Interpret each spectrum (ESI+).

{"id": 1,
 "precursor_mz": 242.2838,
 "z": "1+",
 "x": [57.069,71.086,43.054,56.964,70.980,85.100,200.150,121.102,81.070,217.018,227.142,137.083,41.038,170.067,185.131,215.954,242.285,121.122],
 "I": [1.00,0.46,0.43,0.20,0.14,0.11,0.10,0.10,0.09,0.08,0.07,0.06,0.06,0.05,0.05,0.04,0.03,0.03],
 "label": ["C4H9+","C5H11+","C3H7+","","","C6H13+","","","","","","","C3H5+","","","","C16H36N+ precursor",""]}
ID: Ion formula C16H36N+; adduct and structure open. Likely class: Organonitrogen compounds. Confidence 1.00. Observed at 115 s.

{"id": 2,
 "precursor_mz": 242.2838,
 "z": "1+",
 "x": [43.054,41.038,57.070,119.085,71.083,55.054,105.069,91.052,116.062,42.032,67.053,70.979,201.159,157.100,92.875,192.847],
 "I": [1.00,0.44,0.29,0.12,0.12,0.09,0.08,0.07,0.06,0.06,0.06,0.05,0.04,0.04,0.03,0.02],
 "label": ["C3H7+","C3H5+","C4H9+","","","C4H7+","","","","","","","","","",""]}
ID: Ion formula C16H36N+; adduct and structure open. Likely class: Organonitrogen compounds. Confidence 1.00. Observed at 116 s.

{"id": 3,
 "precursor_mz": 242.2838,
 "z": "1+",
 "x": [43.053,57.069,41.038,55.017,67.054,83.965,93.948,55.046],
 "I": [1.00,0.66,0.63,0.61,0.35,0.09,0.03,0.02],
 "label": ["C3H7+","C4H9+","C3H5+","","","","",""]}
ID: Ion formula C16H36N+; adduct and structure open. Likely class: Organonitrogen compounds. Confidence 1.00. Observed at 123 s.

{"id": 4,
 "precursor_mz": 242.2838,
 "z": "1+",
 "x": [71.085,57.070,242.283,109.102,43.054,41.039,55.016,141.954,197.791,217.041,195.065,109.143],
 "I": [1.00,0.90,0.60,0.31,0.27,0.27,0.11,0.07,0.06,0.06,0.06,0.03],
 "label": ["C5H11+","C4H9+","C16H36N+ precursor","","C3H7+","C3H5+","","","","","",""]}
ID: Ion formula C16H36N+; adduct and structure open. Likely class: Organonitrogen compounds. Confidence 1.00. Observed at 126 s.

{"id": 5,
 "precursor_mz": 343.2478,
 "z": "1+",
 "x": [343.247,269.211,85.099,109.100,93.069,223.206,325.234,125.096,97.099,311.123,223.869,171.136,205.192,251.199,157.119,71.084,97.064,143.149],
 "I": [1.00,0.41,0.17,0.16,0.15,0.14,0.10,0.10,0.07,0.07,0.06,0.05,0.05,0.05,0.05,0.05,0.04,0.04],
 "label": ["C19H35O5+ precursor","C16H29O3+ (loss of C3H6O2)","","C8H13+","C7H9+","C15H27O+","","C8H13O+","","","","C10H19O2+","","C16H27O2+ (loss of C3H8O3)","","C5H11+","C6H9O+",""]}
ID: Ion formula C19H35O5+; adduct and structure open. Confidence 0.93. Observed at 128 s.
Structure candidates for C19H34O5 [M+H]+, most likely first: 2-(hydroxymethyl)-1,4-dioxacycloicosane-5,20-dione, O=C1CCCCCCCCCCCCCCC(=O)OC(CO)CO1: 0.31 | 16-(oxiran-2-ylmethoxy)-16-oxohexadecanoic acid, O=C(O)CCCCCCCCCCCCCCC(=O)OCC1CO1: 0.05 | 2-[4-(oxiran-2-ylmethoxy)-4-oxobutyl]dodecanoic acid, CCCCCCCCCCC(CCCC(=O)OCC1CO1)C(=O)O: 0.04 | none of these: 0.60

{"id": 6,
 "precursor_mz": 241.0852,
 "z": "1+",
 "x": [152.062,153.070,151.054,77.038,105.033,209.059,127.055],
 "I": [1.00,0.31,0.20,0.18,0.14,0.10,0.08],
 "label": ["C12H8+•","C12H9+ (loss of C3H4O3)","C12H7+ (loss of C3H6O3)","C6H5+ phenyl","C7H5O+ benzoyl","C14H9O2+ (loss of CH4O)","C10H7+"]}
ID: Putatively Methyl 2-benzoylbenzoate (C15H12O3, [M+H]+): c1cccc(C(=O)c2ccccc2C(=O)OC)c1. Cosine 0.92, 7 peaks. Observed at 132 s.

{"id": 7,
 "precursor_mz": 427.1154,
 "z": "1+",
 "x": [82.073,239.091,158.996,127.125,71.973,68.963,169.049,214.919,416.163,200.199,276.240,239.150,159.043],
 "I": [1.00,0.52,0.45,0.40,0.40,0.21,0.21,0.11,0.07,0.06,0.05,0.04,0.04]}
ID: Not annotated. Observed at 142 s.

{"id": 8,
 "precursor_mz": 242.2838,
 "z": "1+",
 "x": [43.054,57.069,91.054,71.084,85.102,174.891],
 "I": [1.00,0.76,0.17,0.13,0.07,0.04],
 "label": ["C3H7+","C4H9+","","","C6H13+",""]}
ID: Ion formula C16H36N+; adduct and structure open. Likely class: Organonitrogen compounds. Confidence 1.00. Observed at 147 s.

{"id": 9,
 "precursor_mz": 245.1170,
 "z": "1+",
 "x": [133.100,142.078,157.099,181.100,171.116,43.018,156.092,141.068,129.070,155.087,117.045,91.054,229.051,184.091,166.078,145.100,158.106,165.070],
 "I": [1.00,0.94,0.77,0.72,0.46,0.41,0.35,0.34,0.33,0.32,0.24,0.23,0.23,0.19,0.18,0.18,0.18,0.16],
 "label": ["C10H13+","C11H10+•","","C14H13+ (loss of CH2O2 + H2O)","C13H15+ (loss of C2H2O3)","C2H3O+","C12H12+•","","C10H9+","","","C7H7+","","","C13H10+•","C11H13+","","C13H9+ (loss of C2H8O3)"]}
ID: Ion formula C15H17O3+; adduct and structure open. Confidence 1.00. Observed at 149 s.

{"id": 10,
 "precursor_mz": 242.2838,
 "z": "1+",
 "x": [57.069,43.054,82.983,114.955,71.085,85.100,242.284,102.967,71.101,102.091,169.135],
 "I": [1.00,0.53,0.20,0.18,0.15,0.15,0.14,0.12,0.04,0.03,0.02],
 "label": ["C4H9+","C3H7+","","","C5H11+","C6H13+","C16H36N+ precursor","","","",""]}
ID: Ion formula C16H36N+; adduct and structure open. Likely class: Organonitrogen compounds. Confidence 1.00. Observed at 154 s.

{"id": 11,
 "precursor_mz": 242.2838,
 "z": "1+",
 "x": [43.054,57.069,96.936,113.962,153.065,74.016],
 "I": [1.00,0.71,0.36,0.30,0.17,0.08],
 "label": ["C3H7+","C4H9+","","","",""]}
ID: Ion formula C16H36N+; adduct and structure open. Likely class: Organonitrogen compounds. Confidence 1.00. Observed at 154 s.

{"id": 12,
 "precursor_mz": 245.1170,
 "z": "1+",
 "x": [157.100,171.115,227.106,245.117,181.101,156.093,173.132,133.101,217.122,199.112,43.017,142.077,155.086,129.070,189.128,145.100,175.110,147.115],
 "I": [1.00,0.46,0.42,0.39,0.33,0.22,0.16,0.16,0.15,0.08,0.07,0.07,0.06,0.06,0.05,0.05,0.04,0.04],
 "label": ["C12H13+ (loss of C3H4O3)","C13H15+ (loss of C2H2O3)","C15H15O2+ (loss of H2O)","C15H17O3+ precursor","C14H13+ (loss of CH2O2 + H2O)","C12H12+•","","","C14H17O2+ (loss of CO)","C14H15O+ (loss of CH2O2)","","","C12H11+ (loss of C3H6O3)","C10H9+","C13H17O+ (loss of C2O2)","C11H13+","C12H15O+ (loss of C3H2O2)","C11H15+ (loss of C4H2O3)"]}
ID: Level 3: related to the [M+H]+ ion of 3-hydroxy-3,5a,9-trimethyl-3a,4,5,9b-tetrahydrobenzo[g][1]benzofuran-2,8-dione, CC1=C2C3OC(=O)C(C)(O)C3CCC2(C)C=CC1=O, with -H2O (-18.0106 Da). That gives C15H17O3+. Treat the relationship as a lead only. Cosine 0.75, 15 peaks. Observed at 160 s.

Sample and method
Organism or sample type: Thapsia garganica
Preparation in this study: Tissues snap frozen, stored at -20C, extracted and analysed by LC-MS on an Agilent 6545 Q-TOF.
Dataset: Thapsia Chemical Defense
